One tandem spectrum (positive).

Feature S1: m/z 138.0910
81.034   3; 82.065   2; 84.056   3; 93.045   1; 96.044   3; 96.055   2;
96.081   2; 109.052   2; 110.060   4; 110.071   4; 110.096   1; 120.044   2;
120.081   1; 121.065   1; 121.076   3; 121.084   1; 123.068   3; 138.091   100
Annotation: Likely formula C8H11NO ([M+H]+, ion C8H12NO+). Confidence 0.95. RT 0.6 min.
Peaks:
81.034: C5H5O+ (loss of C3H7N)
82.065: C5H8N+ (loss of C3H4O)
96.044: C5H6NO+ (loss of C3H6)
96.081: C6H10N+ (loss of C2H2O)
109.052: C6H7NO+•
110.060: C6H8NO+ (loss of C2H4)
110.096: C7H12N+ (loss of CO)
120.081: C8H10N+ (loss of H2O)
121.065: C8H9O+ (loss of NH3)
123.068: C7H9NO+•
138.091: C8H12NO+ precursor

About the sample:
Organism: Homo sapiens
MS platform: Q Exactive
Preparation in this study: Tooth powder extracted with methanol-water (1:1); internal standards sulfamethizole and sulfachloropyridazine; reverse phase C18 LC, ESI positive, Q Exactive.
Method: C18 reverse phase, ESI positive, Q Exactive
Extract: methanol-water (1:1)
Clinical group: no disease reported
Material: tooth powder
Project: phase2 1000 teeth
